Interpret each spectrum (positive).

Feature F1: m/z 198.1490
(135.1175,23)(C10H15+ (loss of CH5NO2)) (119.0809,22) (107.0900,41) (105.0694,20)(C8H9+ (loss of C3H11NO2)) (97.0617,13) (93.0701,29)(C7H9+ (loss of C4H11NO2)) (91.0549,94)(C7H7+ (loss of C4H13NO2)) (84.9601,24) (83.0497,9)(C5H7O+ (loss of C6H13NO)) (81.0706,54)(C6H9+ (loss of C5H11NO2)) (79.0546,100)(C6H7+ (loss of C5H13NO2)) (77.0403,81) (67.0564,67) (57.0343,30)(C3H5O+ (loss of C8H15NO))
Identity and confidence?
Ion formula C11H20NO2+; adduct and structure open. tR 3.7 min.

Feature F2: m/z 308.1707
(290.1739,5) (245.0986,7) (205.1049,23) (187.0999,19)(C12H13NO+•) (173.0796,26)(C8H13O4+ (loss of C5H13NO3)) (155.0677,24) (119.0710,43)(C5H11O3+ (loss of C8H15NO4)) (101.0599,68)(C5H9O2+) (87.0446,50)(C4H7O2+) (69.0340,100)(C4H5O+) (59.0490,38)(C3H7O+) (43.0222,10)
Best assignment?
Likely formula C13H22O7 ([M+NH4]+, ion C13H26NO7+). Class: Carboxylic acids and derivatives. tR 3.7 min.
Candidates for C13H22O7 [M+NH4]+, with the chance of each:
- COC(=O)CC(C)OC(=O)CC(C)OC(=O)CC(C)O (0.46)
- other (0.54)

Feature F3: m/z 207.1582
(151.0983,6) (133.0858,5)(C6H13O3+ (piece *CCOCCOCCO)) (101.0953,7)(C6H13O+ (piece *CCOCCCC)) (89.0598,57)(C4H9O2+ (piece *CCOCCO)) (83.0871,4) (57.0712,17) (55.0557,10) (45.0363,100) (43.0246,5) (41.0424,7)
Identity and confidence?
[M+H]+ of Triethylene glycol monobutyl ether (C10H22O4); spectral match. CCCCOCCOCCOCCO. (Organooxygen compounds). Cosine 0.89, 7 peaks. tR 3.7 min.

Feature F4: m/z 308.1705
(205.1073,11)(C9H17O5+ (loss of C4H9NO2)) (187.0961,6)(C9H15O4+ (loss of C4H11NO3)) (173.0793,24) (155.0683,26) (119.0693,42)(C5H11O3+ (loss of C8H15NO4)) (101.0594,49)(C5H9O2+) (87.0436,55)(C4H7O2+) (69.0344,100)(C4H5O+) (59.0514,35) (45.0367,7) (43.0209,6) (41.0416,3)
Best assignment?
Likely formula C13H22O7 ([M+NH4]+, ion C13H26NO7+). Class: Carboxylic acids and derivatives. tR 3.7 min.
Candidates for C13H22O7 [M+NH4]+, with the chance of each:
- COC(=O)CC(C)OC(=O)CC(C)OC(=O)CC(C)O (0.46)
- other (0.54)

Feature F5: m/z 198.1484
(181.1216,46)(C11H17O2+ (loss of NH3)) (163.1138,16) (135.1183,54) (107.0844,33)(C8H11+ (loss of C3H9NO2)) (97.1007,23)(C7H13+ (loss of C4H7NO2)) (95.0861,18)(C7H11+ (loss of C4H9NO2)) (93.0688,55)(C7H9+ (loss of C4H11NO2)) (91.0552,74)(C7H7+ (loss of C4H13NO2)) (81.0688,43)(C6H9+ (loss of C5H11NO2)) (79.0546,100)(C6H7+ (loss of C5H13NO2)) (77.0398,65)(C6H5+ (loss of C5H15NO2)) (69.0717,13) (67.0560,77) (55.0548,29)(C4H7+ (loss of C7H13NO2))
Identity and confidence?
Ion formula C11H20NO2+; adduct and structure open. tR 3.7 min.

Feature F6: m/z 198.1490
(180.1359,20) (152.1417,48) (135.1159,57)(C10H15+ (loss of CH5NO2)) (107.0861,57)(C8H11+ (loss of C3H9NO2)) (95.0867,22)(C7H11+ (loss of C4H9NO2)) (93.0700,60)(C7H9+ (loss of C4H11NO2)) (91.0553,36)(C7H7+ (loss of C4H13NO2)) (81.0704,34)(C6H9+ (loss of C5H11NO2)) (79.0557,39) (77.0395,26)(C6H5+ (loss of C5H15NO2)) (69.0710,100)(C5H9+ (loss of C6H11NO2)) (67.0553,34)(C5H7+ (loss of C6H13NO2)) (55.0563,24) (41.0425,23)
Which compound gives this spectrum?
Ion formula C11H20NO2+; adduct and structure open. tR 3.9 min.
Candidates, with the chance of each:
- azacyclododecane-2,12-dione, O=C1CCCCCCCCCC(=O)N1 as [M+H]+ (0.09)
- 11-amino-11-oxoundecanoic acid, NC(=O)CCCCCCCCCC(=O)O as [M+H-H2O]+ (in silico) (0.03)
- other (0.88)

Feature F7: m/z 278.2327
(278.2332,100)(C14H32NO4+ (precursor)) (260.2229,3)(C14H30NO3+ (loss of H2O)) (260.2124,2) (230.2116,23)(C13H28NO2+ (loss of CH4O2)) (186.1848,54)(C11H24NO+ (loss of C3H8O3)) (166.1025,2) (162.1114,2) (149.0222,3) (132.1014,11)(C6H14NO2+ (loss of C8H18O2)) (104.0703,3)(C4H10NO2+ (loss of C10H22O2)) (88.0763,28)(C4H10NO+ (loss of C10H22O3)) (86.0612,3)(C4H8NO+ (loss of C10H24O3)) (72.0824,3) (45.0361,3)
Annotation?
Likely formula C14H31NO4 ([M+H]+, ion C14H32NO4+). Class: Organonitrogen compounds. tR 3.9 min.
Candidates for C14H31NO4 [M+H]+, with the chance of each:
- CCCCCCCC[N+]([O-])(CCO)CCOCCO (in silico) (0.18)
- 3-[2,3-dihydroxypropyl(octyl)amino]propane-1,2-diol, CCCCCCCCN(CC(O)CO)CC(O)CO (0.04)
- other (0.78)

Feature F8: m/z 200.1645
(183.1380,10)(C11H19O2+ (loss of NH3)) (165.1303,18) (147.1167,9)(C11H15+ (loss of 2 H2O + NH3)) (128.9521,9) (95.0856,100)(C7H11+ (loss of C4H11NO2)) (93.0695,21)(C7H9+ (loss of C4H13NO2)) (85.0657,14)(C5H9O+ (loss of C6H13NO)) (81.0702,75)(C6H9+ (loss of C5H13NO2)) (79.0538,36)(C6H7+ (loss of C5H15NO2)) (71.0504,15)(C4H7O+ (loss of C7H15NO)) (69.0709,27)(C5H9+ (loss of C6H13NO2)) (67.0548,59)(C5H7+ (loss of C6H15NO2)) (55.0571,25) (41.0433,17)
Which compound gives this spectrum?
Ion formula C11H22NO2+; adduct and structure open. tR 4.0 min.

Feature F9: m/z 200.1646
(165.1256,10) (147.1154,14) (123.1146,8) (105.0692,12)(C8H9+ (loss of C3H13NO2)) (95.0853,100)(C7H11+ (loss of C4H11NO2)) (93.0706,13)(C7H9+ (loss of C4H13NO2)) (91.0548,9)(C7H7+ (loss of C4H15NO2)) (85.0653,10)(C5H9O+ (loss of C6H13NO)) (81.0706,91)(C6H9+ (loss of C5H13NO2)) (79.0553,39)(C6H7+ (loss of C5H15NO2)) (69.0715,23) (67.0553,66)(C5H7+ (loss of C6H15NO2)) (55.0565,19) (41.0411,15)
Annotation?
Ion formula C11H22NO2+; adduct and structure open. tR 4.1 min.

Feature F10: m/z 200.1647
(183.1376,8)(C11H19O2+ (loss of NH3)) (147.1168,19)(C11H15+ (loss of 2 H2O + NH3)) (119.0855,15)(C9H11+ (loss of C2H11NO2)) (105.0695,9)(C8H9+ (loss of C3H13NO2)) (95.0856,100)(C7H11+ (loss of C4H11NO2)) (93.0684,12) (91.0547,15)(C7H7+ (loss of C4H15NO2)) (85.0658,7)(C5H9O+ (loss of C6H13NO)) (81.0706,94)(C6H9+ (loss of C5H13NO2)) (79.0551,33)(C6H7+ (loss of C5H15NO2)) (69.0711,23)(C5H9+ (loss of C6H13NO2)) (67.0555,66)(C5H7+ (loss of C6H15NO2)) (55.0559,19) (41.0413,11)
Annotation?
Ion formula C11H22NO2+; adduct and structure open. tR 4.1 min.

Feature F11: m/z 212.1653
(131.0829,8) (107.0867,10)(C8H11+ (loss of C4H11NO2)) (105.0707,20)(C8H9+ (loss of C4H13NO2)) (93.0707,41)(C7H9+ (loss of C5H13NO2)) (91.0543,100)(C7H7+ (loss of C5H15NO2)) (83.0860,6)(C6H11+ (loss of C6H11NO2)) (81.0693,65)(C6H9+ (loss of C6H13NO2)) (79.0540,41)(C6H7+ (loss of C6H15NO2)) (77.0381,29)(C6H5+ (loss of C6H17NO2)) (69.0752,22) (67.0556,81) (57.0369,5) (41.0413,28)
What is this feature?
Ion formula C12H22NO2+; adduct and structure open. tR 4.2 min.

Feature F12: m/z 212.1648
(195.1393,37)(C12H19O2+ (loss of NH3)) (159.1160,29)(C12H15+ (loss of 2 H2O + NH3)) (149.1308,33) (131.0852,27)(C10H11+ (loss of C2H11NO2)) (107.0846,45)(C8H11+ (loss of C4H11NO2)) (95.0849,30)(C7H11+ (loss of C5H11NO2)) (93.0696,74)(C7H9+ (loss of C5H13NO2)) (91.0546,66)(C7H7+ (loss of C5H15NO2)) (83.0860,29)(C6H11+ (loss of C6H11NO2)) (81.0701,100)(C6H9+ (loss of C6H13NO2)) (79.0555,81)(C6H7+ (loss of C6H15NO2)) (77.0390,49)(C6H5+ (loss of C6H17NO2)) (67.0559,81) (55.0578,29)
Identity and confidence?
Ion formula C12H22NO2+; adduct and structure open. tR 4.3 min.

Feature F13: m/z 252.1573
(252.1591,79)(C12H23NNaO3+ (precursor)) (207.1604,39) (196.0618,14) (133.0865,12) (103.0521,6) (101.0976,16) (95.0536,6) (91.0569,8) (89.0603,58) (73.0290,100)(C3H5O2+ (loss of C9H18NNaO)) (71.9584,7) (57.0705,3) (46.0672,18) (45.0363,15)
Annotation?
Likely formula C12H23NO3 ([M+Na]+, ion C12H23NNaO3+). Class: Fatty Acyls. This ion alone may not settle the call. tR 4.4 min.

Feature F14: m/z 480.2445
(463.2183,34)(C21H35O11+ (loss of NH3)) (377.1831,62) (345.1525,29)(C16H25O8+ (loss of C5H13NO3)) (291.1438,68)(C13H23O7+ (loss of C8H15NO4)) (259.1155,37) (241.1097,15)(C15H15NO2+•) (205.1107,24)(C12H15NO2+•) (205.0991,7) (173.0772,20) (155.0700,86)(C8H11O3+) (119.0695,24)(C5H11O3+) (101.0610,15)(C5H9O2+) (87.0443,23)(C4H7O2+) (69.0339,100)(C4H5O+)
Identity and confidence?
Ion formula C21H38NO11+; adduct and structure open. Class: Carboxylic acids and derivatives. tR 4.7 min.

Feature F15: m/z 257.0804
(257.0802,100)(C15H13O4+ (precursor)) (242.0573,38)(C14H10O4+•) (240.0747,5) (239.0699,15)(C15H11O3+ (loss of H2O)) (229.0863,10)(C14H13O3+ (loss of CO)) (214.0629,9)(C13H10O3+•) (213.0540,7)(C13H9O3+ (loss of C2H4O)) (211.0751,22)(C14H11O2+ (loss of CH2O2)) (201.0883,6) (187.0741,11)(C12H11O2+ (loss of C3H2O2)) (183.0819,7)(C13H11O+ (loss of C2H2O3)) (168.0550,12) (165.0711,7)(C13H9+ (loss of C2H4O4)) (153.0682,6)
Identity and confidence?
Likely formula C15H12O4 ([M+H]+, ion C15H13O4+). tR 4.8 min.

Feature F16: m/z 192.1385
(192.1372,16)(C12H18NO+ (precursor)) (119.0485,83)(C8H7O+ (loss of C4H11N)) (100.0740,6) (91.0545,100)(C7H7+ (loss of C5H11NO)) (65.0397,10)(C5H5+ (loss of C7H13NO)) (59.0506,5) (55.9425,6) (44.0179,5)
Which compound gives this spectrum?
Ion formula C12H18NO+; adduct and structure open. Class: Benzene and substituted derivatives. tR 4.9 min.

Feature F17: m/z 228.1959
(151.1459,10) (109.1019,24)(C8H13+ (loss of C5H13NO2)) (95.0847,100)(C7H11+ (loss of C6H15NO2)) (91.0543,5)(C7H7+ (loss of C6H19NO2)) (83.0850,6)(C6H11+ (loss of C7H15NO2)) (81.0692,30)(C6H9+ (loss of C7H17NO2)) (79.0520,17) (77.0409,7) (71.0877,9) (67.0546,56)(C5H7+ (loss of C8H19NO2)) (55.0587,9) (43.0545,5)(C3H7+ (loss of C10H19NO2)) (43.0193,5) (41.0397,11)(C3H5+ (loss of C10H21NO2))
Which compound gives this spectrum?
Ion formula C13H26NO2+; adduct and structure open. tR 5.1 min.

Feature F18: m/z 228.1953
(175.1450,30) (109.1005,41)(C8H13+ (loss of C5H13NO2)) (105.0700,13)(C8H9+ (loss of C5H17NO2)) (95.0849,100)(C7H11+ (loss of C6H15NO2)) (93.0676,27) (91.0545,27)(C7H7+ (loss of C6H19NO2)) (83.0869,23) (81.0698,80)(C6H9+ (loss of C7H17NO2)) (79.0543,40)(C6H7+ (loss of C7H19NO2)) (69.0700,24)(C5H9+ (loss of C8H17NO2)) (67.0558,92) (65.0379,17)(C5H5+ (loss of C8H21NO2)) (55.0570,36) (41.0410,12)
Best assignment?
Ion formula C13H26NO2+; adduct and structure open. tR 5.1 min.

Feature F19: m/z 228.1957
(193.1579,13)(C13H21O+ (loss of H2O + NH3)) (175.1482,27)(C13H19+ (loss of 2 H2O + NH3)) (133.1008,14)(C10H13+ (loss of C3H13NO2)) (119.0857,11)(C9H11+ (loss of C4H15NO2)) (109.1014,38)(C8H13+ (loss of C5H13NO2)) (97.1015,14)(C7H13+ (loss of C6H13NO2)) (95.0854,100)(C7H11+ (loss of C6H15NO2)) (93.0695,12)(C7H9+ (loss of C6H17NO2)) (83.0855,27)(C6H11+ (loss of C7H15NO2)) (81.0708,51)(C6H9+ (loss of C7H17NO2)) (79.0548,22)(C6H7+ (loss of C7H19NO2)) (69.0711,17)(C5H9+ (loss of C8H17NO2)) (67.0555,61)(C5H7+ (loss of C8H19NO2)) (55.0564,28)
What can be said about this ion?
Ion formula C13H26NO2+; adduct and structure open. Class: Fatty Acyls. tR 5.2 min.

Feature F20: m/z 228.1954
(175.1479,22)(C13H19+ (loss of 2 H2O + NH3)) (133.1016,13)(C10H13+ (loss of C3H13NO2)) (119.0854,8)(C9H11+ (loss of C4H15NO2)) (109.1014,38)(C8H13+ (loss of C5H13NO2)) (97.1012,10)(C7H13+ (loss of C6H13NO2)) (95.0859,100)(C7H11+ (loss of C6H15NO2)) (93.0707,17)(C7H9+ (loss of C6H17NO2)) (91.0552,18)(C7H7+ (loss of C6H19NO2)) (83.0867,20)(C6H11+ (loss of C7H15NO2)) (81.0707,57)(C6H9+ (loss of C7H17NO2)) (79.0556,23) (69.0715,16) (67.0560,74) (55.0571,31)
Best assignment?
Ion formula C13H26NO2+; adduct and structure open. tR 5.2 min.

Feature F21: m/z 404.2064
(387.1796,17)(C22H27O6+ (loss of NH3)) (267.1305,7) (147.0660,17)(C6H11O4+) (129.0558,7)(C6H9O3+) (121.0644,45)(C8H9O+) (105.0699,100)(C8H9+) (93.0713,13) (91.0527,5) (87.0435,7)(C4H7O2+) (85.0336,5) (83.0485,5)(C5H7O+) (81.0333,5)(C5H5O+) (77.0403,5) (69.0349,6)
Identity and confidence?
Ion formula C22H30NO6+; adduct and structure open. tR 5.2 min.

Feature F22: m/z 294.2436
(294.2418,67)(C18H32NO2+ (precursor)) (277.2144,100)(C18H29O2+ (loss of NH3)) (135.1167,85)(C10H15+ (loss of C8H17NO2)) (131.0821,84) (121.1017,43)(C9H13+ (loss of C9H19NO2)) (111.0787,44) (109.1012,57)(C8H13+ (loss of C10H19NO2)) (107.0849,54)(C8H11+ (loss of C10H21NO2)) (97.0658,46)(C6H9O+ (loss of C12H23NO)) (95.0859,92)(C7H11+ (loss of C11H21NO2)) (93.0687,70)(C7H9+) (91.0549,80)(C7H7+) (81.0700,99)(C6H9+) (67.0555,94)(C5H7+)
What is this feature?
Ion formula C18H32NO2+; adduct and structure open. tR 5.2 min.

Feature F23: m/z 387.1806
(121.0653,20)(C8H9O+) (119.0467,3) (105.0709,100)(C8H9+) (93.0739,8) (91.0597,3) (69.0336,4)
What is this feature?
Likely formula C22H26O6 ([M+H]+, ion C22H27O6+). tR 5.2 min.
Candidates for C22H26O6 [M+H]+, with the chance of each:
- Cc1ccc(C2OC3COC(c4ccc(C)cc4)OC3C(C(O)CO)O2)cc1 (0.51)
- Cc1ccc(C2OCC(C3OC(c4ccc(C)cc4)OC3C(O)CO)O2)cc1 (0.05)
- Cc1ccc(C2OCC(C(O)C(O)C3COC(c4ccc(C)cc4)O3)O2)cc1 (0.04)
- other (0.40)

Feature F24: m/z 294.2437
(277.2164,100)(C18H29O2+ (loss of NH3)) (147.1149,20) (133.1015,19)(C10H13+ (loss of C8H19NO2)) (121.0992,23) (119.0861,20)(C9H11+ (loss of C9H21NO2)) (111.0792,35)(C7H11O+ (loss of C11H21NO)) (109.0675,20) (105.0716,26) (95.0867,24)(C7H11+ (loss of C11H21NO2)) (93.0707,24)(C7H9+) (91.0533,30)(C7H7+) (81.0703,42)(C6H9+) (79.0535,39)(C6H7+) (67.0567,23)
Identity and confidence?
Ion formula C18H32NO2+; adduct and structure open. tR 5.2 min.

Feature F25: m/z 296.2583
(279.2344,66) (261.2211,46)(C18H29O+ (loss of H2O + NH3)) (243.2077,35) (135.1158,29)(C10H15+ (loss of C8H19NO2)) (109.1015,49)(C8H13+ (loss of C10H21NO2)) (95.0860,90)(C7H11+) (93.0700,67)(C7H9+) (91.0555,31)(C7H7+) (89.0601,30) (81.0707,100)(C6H9+) (79.0534,39)(C6H7+) (73.0307,33) (69.0714,33) (67.0556,93)
What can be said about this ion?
Ion formula C18H34NO2+; adduct and structure open. tR 5.3 min.

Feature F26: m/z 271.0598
(271.0597,51)(C15H11O5+ (precursor)) (243.0652,100)(C14H11O4+ (loss of CO)) (225.0555,21)(C14H9O3+ (loss of CH2O2)) (201.0535,10)(C12H9O3+ (loss of C3H2O2)) (197.0602,8)(C13H9O2+ (loss of C2H2O3)) (175.0790,8) (173.0501,4) (169.0680,4) (156.0539,6) (141.0697,7)(C11H9+ (loss of C4H2O5)) (127.0506,5) (115.0570,4) (84.9591,6) (68.9985,6)
Annotation?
Ion formula C15H11O5+; adduct and structure open. tR 5.3 min.

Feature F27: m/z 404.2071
(147.0679,31) (129.0530,16) (121.0652,83)(C8H9O+) (120.0601,10) (120.0527,12) (119.0462,31) (105.0705,100)(C8H9+) (93.0730,9) (93.0672,3) (91.0551,12)(C7H7+) (81.0421,26) (77.0410,8) (69.0372,16)
Which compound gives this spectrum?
Ion formula C22H30NO6+; adduct and structure open. This ion alone may not settle the call. tR 5.3 min.

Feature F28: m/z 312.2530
(295.2195,24) (277.2154,100)(C18H29O2+ (loss of H2O + NH3)) (207.1724,23) (161.1328,21)(C12H17+ (loss of C6H17NO3)) (147.1183,19) (121.0984,18) (119.0844,22)(C9H11+ (loss of C9H23NO3)) (109.0661,18)(C7H9O+) (107.0855,21)(C8H11+) (95.0870,17) (95.0483,18)(C6H7O+) (93.0687,30)(C7H9+) (81.0702,20)(C6H9+) (79.0555,23)(C6H7+)
What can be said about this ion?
Ion formula C18H34NO3+; adduct and structure open. tR 5.4 min.

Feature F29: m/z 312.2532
(295.2256,60)(C18H31O3+ (loss of NH3)) (294.2514,20) (277.2164,100)(C18H29O2+ (loss of H2O + NH3)) (123.0775,25) (109.0996,17) (107.0844,29)(C8H11+) (105.0658,19) (95.0843,28)(C7H11+) (93.0705,24)(C7H9+) (91.0565,19) (81.0693,30)(C6H9+) (79.0543,22)(C6H7+) (69.0682,17) (67.0548,20)(C5H7+)
Which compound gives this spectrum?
Ion formula C18H34NO3+; adduct and structure open. tR 5.4 min.

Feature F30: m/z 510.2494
(493.2132,42) (343.1576,67)(C23H21NO2+•) (325.1485,68) (265.1172,46) (225.1015,23) (189.0872,42) (181.0870,48)(C10H13O3+) (163.0754,84)(C10H11O2+) (145.0670,59) (133.0653,100)(C9H9O+) (121.0645,87)(C8H9O+) (107.0476,45) (105.0700,38)(C8H9+) (91.0548,22)(C7H7+)
Best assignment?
Ion formula C29H36NO7+; adduct and structure open. Class: Benzene and substituted derivatives. tR 5.6 min.

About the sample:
Source given for the study: unidentified soil organisms
MS platform: TripleTOF 5600
Method: positive mode, TripleTOF 5600
Material: soil
Data set: Nitrogen deposition soil samples
Tags: untargeted soil metabolomics
MassIVE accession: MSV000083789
